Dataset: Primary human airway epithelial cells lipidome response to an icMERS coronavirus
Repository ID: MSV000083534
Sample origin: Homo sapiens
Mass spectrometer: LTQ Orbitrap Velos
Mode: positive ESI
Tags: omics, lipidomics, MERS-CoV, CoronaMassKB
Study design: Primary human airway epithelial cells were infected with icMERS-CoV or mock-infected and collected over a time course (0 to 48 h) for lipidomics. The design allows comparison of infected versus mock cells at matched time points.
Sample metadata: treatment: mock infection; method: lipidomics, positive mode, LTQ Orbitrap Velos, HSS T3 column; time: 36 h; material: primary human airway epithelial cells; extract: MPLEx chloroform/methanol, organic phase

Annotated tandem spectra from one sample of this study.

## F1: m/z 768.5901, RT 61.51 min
(93.070 7) [C7H9+]  (95.085 13) [C7H11+]  (107.085 5) [C8H11+]  (109.101 8) [C8H13+]  (116.107 7) [C6H14NO+]  (121.101 7) [C9H13+]  (123.117 4) [C9H15+]  (135.117 6) [C10H15+]  (184.073 6) [C5H15NO4P+]  (280.299 9) [C19H38N+]  (294.315 9) [C20H40N+]  (377.304 100) [C24H41O3+]  (378.276 17) [C19H41NO4P+]  (391.320 98) [C25H43O3+]  (392.292 17) [C20H43NO4P+]  (627.531 5) [C41H71O4+ (loss of C3H12NO3P)]
ID: The ion is C44H83NO7P+. Likely class: Glycerophospholipids. Confidence 0.98.

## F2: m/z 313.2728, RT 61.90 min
(95.085 13) [C7H11+]  (97.101 4) [C7H13+]  (103.075 2) [C5H11O2+]  (109.101 8) [C8H13+]  (111.117 1) [C8H15+]  (117.091 1) [C6H13O2+ (loss of C13H24O)]  (123.116 4) [C9H15+ (loss of C10H22O3)]  (137.132 2) [C10H17+ (loss of C9H20O3)]  (151.148 1) [C11H19+ (loss of C8H18O3)]  (165.163 1) [C12H21+ (loss of C7H16O3)]  (221.226 1) [C16H29+ (loss of C3H8O3)]  (239.236 4) [C16H31O+ (loss of C3H6O2)]  (257.247 12) [C16H33O2+ (loss of C3H4O)]  (313.273 100) [precursor]
ID: The ion is C19H37O3+. Confidence 1.00.

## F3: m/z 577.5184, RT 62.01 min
(93.070 4) [C7H9+]  (95.085 46) [C7H11+]  (97.101 22) [C7H13+]  (107.085 4) [C8H11+]  (109.101 34) [C8H13+]  (111.117 9) [C8H15+]  (121.101 14) [C9H13+]  (123.117 18) [C9H15+]  (135.117 13) [C10H15+]  (137.132 8) [C10H17+]  (149.132 8) [C11H17+]  (151.148 5) [C11H19+]  (163.148 3) [C12H19+]  (165.163 5) [C12H21+]  (239.236 14) [C16H31O+]  (247.241 8) [C18H31+]  (265.252 19) [C18H33O+]  (577.518 100) [precursor]
ID: The ion is C37H69O4+. Confidence 1.00.

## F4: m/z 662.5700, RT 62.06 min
(95.085 11) [C7H11+]  (97.101 9) [C7H13+]  (109.101 9) [C8H13+]  (121.101 10) [C9H13+]  (135.117 9) [C10H15+]  (191.091 5) [C8H15O5+]  (205.192 8)  (259.298 5)  (264.268 35) [C18H34N+]  (265.252 19) [C18H33O+]  (271.240 13)  (282.277 31) [C18H36NO+]  (289.250 13)  (300.289 67) [C18H38NO2+]  (339.288 100) [C21H39O3+]  (363.289 19) [C23H39O3+]  (627.533 8) [C41H71O4+ (loss of H2O + NH3)]  (644.632 19)
ID: The ion is C41H76NO5+. Confidence 1.00.

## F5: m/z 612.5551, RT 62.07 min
(95.085 7) [C7H11+]  (149.046 4)  (221.084 5)  (264.268 100) [C18H34N+]  (313.272 45) [C19H37O3+]  (339.288 40) [C21H39O3+]  (352.396 4)  (355.070 10)  (356.071 7)  (357.066 14)  (426.430 5) [C27H56NO2+ (loss of C10H18O3)]  (577.516 23) [C37H69O4+ (loss of H2O + NH3)]  (594.568 10)
ID: The ion is C37H74NO5+. Confidence 1.00.

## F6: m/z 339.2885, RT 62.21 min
(93.070 11) [C7H9+]  (95.085 40) [C7H11+]  (97.065 6) [C6H9O+]  (97.101 31) [C7H13+]  (107.085 12) [C8H11+]  (109.101 25) [C8H13+]  (111.080 7) [C7H11O+]  (111.117 12) [C8H15+]  (121.101 29) [C9H13+]  (123.117 8) [C9H15+]  (125.096 5) [C8H13O+]  (135.117 25) [C10H15+]  (139.111 6) [C9H15O+]  (149.132 15) [C11H17+ (loss of C10H22O3)]  (163.148 6) [C12H19+ (loss of C9H20O3)]  (247.241 8) [C18H31+ (loss of C3H8O3)]  (265.252 9) [C18H33O+ (loss of C3H6O2)]  (339.289 100) [precursor]
ID: The ion is C21H39O3+. Confidence 1.00.

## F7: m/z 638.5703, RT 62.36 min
(95.086 9) [C7H11+]  (110.015 4)  (121.101 7) [C9H13+]  (153.176 5)  (264.268 25) [C18H34N+]  (265.252 18) [C18H33O+]  (282.278 37) [C18H36NO+]  (283.261 7)  (284.885 5)  (300.290 26) [C18H38NO2+]  (339.289 100) [C21H39O3+]  (369.868 4)  (396.351 6)  (423.135 4)  (425.202 4)  (499.097 5)  (603.533 26) [C39H71O4+ (loss of H2O + NH3)]  (620.593 19)
ID: The ion is C39H76NO5+. Confidence 1.00.

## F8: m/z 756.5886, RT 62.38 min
(95.085 12) [C7H11+]  (97.101 6) [C7H13+]  (109.101 9) [C8H13+]  (121.101 6) [C9H13+]  (135.117 5) [C10H15+]  (184.073 12) [C5H15NO4P+]  (266.284 4) [C18H36N+]  (294.315 11) [C20H40N+]  (339.289 9) [C21H39O3+]  (364.261 7) [C18H39NO4P+]  (365.304 100) [C23H41O3+]  (367.320 28) [C23H43O3+]  (390.276 4) [C20H41NO4P+]  (392.292 16)  (393.335 41) [C25H45O3+]
ID: The ion is C43H83NO7P+. Confidence 1.00.

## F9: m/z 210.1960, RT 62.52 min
(98.096 19) [C6H12N+ (loss of C6H12N2)]  (113.107 13) [C6H13N2+ (loss of C6H11N)]  (138.127 37) [C9H16N+ (loss of C3H8N2)]  (148.112 4)  (150.127 6) [C10H16N+ (loss of C2H8N2)]  (153.138 100) [C9H17N2+ (loss of C3H7N)]  (168.138 4)  (193.169 10) [C12H21N2+ (loss of NH3)]  (210.194 19) [precursor]
ID: C12H24N3+; most likely C12H23N3 as [M+H]+. No structure assigned. Confidence 0.85.

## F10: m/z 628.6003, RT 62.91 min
(250.252 6) [C17H32N+]  (252.268 12) [C17H34N+]  (262.253 45) [C18H32N+]  (264.268 100) [C18H34N+]  (280.263 9) [C18H34NO+]  (282.279 20) [C18H36NO+]
ID: Level 3: Cer 42:3;O2 | C42H79NO3 | [M+H-H2O]+. Only the total of carbons and double bonds is known.

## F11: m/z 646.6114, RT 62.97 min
(93.070 12) [C7H9+]  (95.085 16) [C7H11+]  (97.101 8) [C7H13+]  (109.101 22) [C8H13+]  (111.117 8) [C8H15+]  (156.961 18)  (158.977 12)  (174.971 21)  (184.072 8)  (252.268 20) [C17H34N+]  (264.268 100) [C18H34N+]  (265.270 8)  (278.286 8)  (280.262 9) [C18H34NO+]  (282.280 17)  (287.236 7) [C20H31O+]  (291.193 8) [C18H27O3+]  (442.494 7)
ID: Fragments are those of a ceramide. Mass fits Cer 18:1;O2/24:2, C42H79NO3, as [M+H]+. Double-bond positions are not determined.

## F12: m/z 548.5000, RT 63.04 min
(95.085 28) [C7H11+]  (97.101 20) [C7H13+]  (106.923 11)  (107.049 59) [C7H7O+]  (109.101 40) [C8H13+]  (111.116 14) [C8H15+]  (115.019 10)  (123.117 25) [C9H15+]  (129.151 11)  (130.086 16) [C6H12NO2+]  (149.059 43) [C9H9O2+]  (264.268 100) [C18H34N+]  (282.278 17) [C18H36NO+]  (297.010 22)  (306.140 13)  (310.308 19)  (496.858 11)  (548.499 45) [precursor]
ID: [M+H]+ of Cer 18:1;O2/17:2, C35H65NO3 (rule-based lipid annotation). Double-bond positions are not determined.

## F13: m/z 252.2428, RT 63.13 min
(98.096 6) [C6H12N+ (loss of C9H18N2)]  (138.127 7) [C9H16N+ (loss of C6H14N2)]  (140.143 100) [C9H18N+ (loss of C6H12N2)]  (153.138 46) [C9H17N2+ (loss of C6H13N)]  (155.154 5) [C9H19N2+ (loss of C6H11N)]  (180.174 12) [C12H22N+ (loss of C3H8N2)]  (195.185 19) [C12H23N2+ (loss of C3H7N)]  (252.243 13) [precursor]
ID: C15H30N3+; most likely C15H29N3 as [M+H]+. No structure assigned. Confidence 0.98.

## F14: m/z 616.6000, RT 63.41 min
(250.253 5) [C17H32N+]  (252.268 17) [C17H34N+]  (264.268 100) [C18H34N+]  (282.279 22) [C18H36NO+]  (616.594 4) [precursor]
ID: ceramide; Cer 18:1;O2/23:1; C41H79NO3; [M+H-H2O]+.

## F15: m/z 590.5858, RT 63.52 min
(250.252 6) [C17H32N+]  (252.268 16) [C17H34N+]  (264.268 100) [C18H34N+]  (282.279 20) [C18H36NO+]
ID: Cer 18:1;O2/21:0, C39H77NO3, [M+H-H2O]+; ceramide by its class-specific fragments.

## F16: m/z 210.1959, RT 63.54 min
(96.081 7) [C6H10N+ (loss of C6H14N2)]  (98.096 18) [C6H12N+ (loss of C6H12N2)]  (113.107 10) [C6H13N2+ (loss of C6H11N)]  (138.127 28) [C9H16N+ (loss of C3H8N2)]  (148.112 5)  (150.091 5)  (150.127 6) [C10H16N+ (loss of C2H8N2)]  (153.138 100) [C9H17N2+ (loss of C3H7N)]  (164.107 5)  (168.138 5)  (192.137 5)  (193.169 9) [C12H21N2+ (loss of NH3)]
ID: C12H24N3+; most likely C12H23N3 as [M+H]+. No structure assigned. Confidence 0.85.

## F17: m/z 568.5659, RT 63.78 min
(282.298 5)  (300.278 20)  (312.326 100) [C20H42NO+]  (312.963 6)  (550.592 9)
ID: The ion is C36H74NO3+. Confidence 0.95.

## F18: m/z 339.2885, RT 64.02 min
(93.070 16) [C7H9+]  (95.085 49) [C7H11+]  (97.065 8) [C6H9O+]  (97.101 37) [C7H13+]  (107.085 18) [C8H11+]  (109.101 33) [C8H13+]  (111.080 8) [C7H11O+]  (111.117 14) [C8H15+]  (121.101 40) [C9H13+]  (123.117 10) [C9H15+]  (125.096 7) [C8H13O+]  (135.117 36) [C10H15+]  (139.111 6) [C9H15O+]  (149.132 17) [C11H17+ (loss of C10H22O3)]  (163.148 7) [C12H19+ (loss of C9H20O3)]  (247.242 7) [C18H31+ (loss of C3H8O3)]  (265.252 8) [C18H33O+ (loss of C3H6O2)]  (339.289 100) [precursor]
ID: The ion is C21H39O3+. Confidence 1.00.

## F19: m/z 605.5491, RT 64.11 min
(93.070 9) [C7H9+]  (95.085 90) [C7H11+]  (97.101 49) [C7H13+]  (107.085 10) [C8H11+]  (109.101 67) [C8H13+]  (111.117 25) [C8H15+]  (121.101 29) [C9H13+]  (123.117 33) [C9H15+]  (135.117 30) [C10H15+]  (137.132 14) [C10H17+]  (149.132 17) [C11H17+]  (151.148 10) [C11H19+]  (163.148 6) [C12H19+]  (165.163 7) [C12H21+]  (247.241 12) [C18H31+]  (265.252 26) [C18H33O+]  (267.268 10) [C18H35O+]  (605.549 100) [precursor]
ID: The ion is C39H73O4+. Likely class: Glycerolipids. Confidence 0.96.

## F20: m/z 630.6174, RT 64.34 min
(252.268 14) [C17H34N+]  (253.272 10)  (264.268 100) [C18H34N+]  (265.271 72)  (282.279 25) [C18H36NO+]  (283.282 17)  (613.611 6)
ID: Lipid: Cer 18:1;O2/24:1 (C42H81NO3, [M+H-H2O]+). Double-bond positions are not determined.

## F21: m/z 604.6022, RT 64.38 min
(252.268 14) [C17H34N+]  (264.268 100) [C18H34N+]  (282.279 21) [C18H36NO+]  (292.299 5) [C20H38N+]
ID: [M+H-H2O]+ of Cer 18:1;O2/22:0, C40H79NO3 (rule-based lipid annotation).

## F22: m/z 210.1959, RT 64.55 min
(96.081 11) [C6H10N+ (loss of C6H14N2)]  (98.096 23) [C6H12N+ (loss of C6H12N2)]  (113.107 10) [C6H13N2+ (loss of C6H11N)]  (138.127 26) [C9H16N+ (loss of C3H8N2)]  (148.112 6)  (149.119 5)  (150.091 4)  (150.127 7) [C10H16N+ (loss of C2H8N2)]  (153.138 100) [C9H17N2+ (loss of C3H7N)]  (164.106 6)  (168.138 7)  (192.138 5)  (193.169 10) [C12H21N2+ (loss of NH3)]
ID: C12H24N3+; most likely C12H23N3 as [M+H]+. No structure assigned. Confidence 0.85.

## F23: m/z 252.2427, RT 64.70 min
(98.096 6) [C6H12N+ (loss of C9H18N2)]  (138.127 9) [C9H16N+ (loss of C6H14N2)]  (140.143 100) [C9H18N+ (loss of C6H12N2)]  (153.138 47) [C9H17N2+ (loss of C6H13N)]  (155.154 6) [C9H19N2+ (loss of C6H11N)]  (180.174 14) [C12H22N+ (loss of C3H8N2)]  (195.185 18) [C12H23N2+ (loss of C3H7N)]  (252.243 21) [precursor]
ID: C15H30N3+; most likely C15H29N3 as [M+H]+. No structure assigned. Confidence 0.98.

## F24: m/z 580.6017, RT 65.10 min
(95.085 100) [C7H11+]  (96.088 11)  (97.101 37) [C7H13+]  (109.101 58) [C8H13+]  (111.117 22) [C8H15+]  (123.116 38) [C9H15+]  (137.132 14) [C10H17+]  (240.268 83) [C16H34N+]  (268.299 52) [C18H38N+]  (282.315 10) [C19H40N+]  (284.295 12) [C18H38NO+]  (296.331 48) [C20H42N+]  (300.325 12) [C19H42NO+]  (324.361 50) [C22H46N+]  (352.390 21)  (534.555 27)  (562.581 62)  (562.654 26)
ID: C38H78NO2+; most likely C38H77NO2 as [M+H]+. No structure assigned. Confidence 0.99.

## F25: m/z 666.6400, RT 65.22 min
(264.268 16) [C18H34N+]  (265.253 4) [C18H33O+]  (282.278 29) [C18H36NO+]  (300.289 30) [C18H38NO2+]  (311.293 13) [C20H39O2+]  (318.299 14) [C18H40NO3+]  (349.347 4) [C24H45O+]  (554.336 6)  (610.398 5)  (630.615 11) [C42H80NO2+ (loss of 2 H2O)]  (648.625 100) [C42H82NO3+ (loss of H2O)]  (649.548 15)  (666.631 28) [precursor]
ID: C42H84NO4+; most likely C42H83NO4 as [M+H]+. No structure assigned. Confidence 0.95.

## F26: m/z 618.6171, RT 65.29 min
(252.268 18) [C17H34N+]  (264.268 100) [C18H34N+]  (265.272 8)  (282.279 24) [C18H36NO+]
ID: Fragments are those of a ceramide. Mass fits Cer 18:1;O2/23:0, C41H81NO3, as [M+H-H2O]+. Double-bond positions are not determined.

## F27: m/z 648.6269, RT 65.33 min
(252.268 29) [C17H34N+]  (264.268 100) [C18H34N+]  (282.278 19) [C18H36NO+]  (630.615 4) [C42H80NO2+ (loss of H2O)]
ID: Cer 18:1;O2/24:1, C42H81NO3, [M+H]+; ceramide by its class-specific fragments.

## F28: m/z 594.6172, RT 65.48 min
(95.085 15) [C7H11+]  (97.101 8) [C7H13+]  (109.101 12) [C8H13+]  (123.116 8) [C9H15+]  (239.236 67) [C16H31O+]  (267.267 100) [C18H35O+]  (295.299 89) [C20H39O+]  (298.309 4) [C19H40NO+]  (310.309 14) [C20H40NO+]  (311.313 12)  (323.330 46) [C22H43O+]  (576.605 29) [C39H78NO+ (loss of H2O)]  (594.612 35) [precursor]
ID: Best formula C39H79NO2 as [M+H]+; not identified further.

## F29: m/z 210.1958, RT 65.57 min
(96.081 11) [C6H10N+ (loss of C6H14N2)]  (98.096 24) [C6H12N+ (loss of C6H12N2)]  (113.107 11) [C6H13N2+ (loss of C6H11N)]  (138.127 25) [C9H16N+ (loss of C3H8N2)]  (148.112 5)  (150.091 4)  (150.127 7) [C10H16N+ (loss of C2H8N2)]  (153.138 100) [C9H17N2+ (loss of C3H7N)]  (164.106 6)  (168.138 6)  (192.138 4)  (193.170 11) [C12H21N2+ (loss of NH3)]
ID: C12H24N3+; most likely C12H23N3 as [M+H]+. No structure assigned. Confidence 0.85.
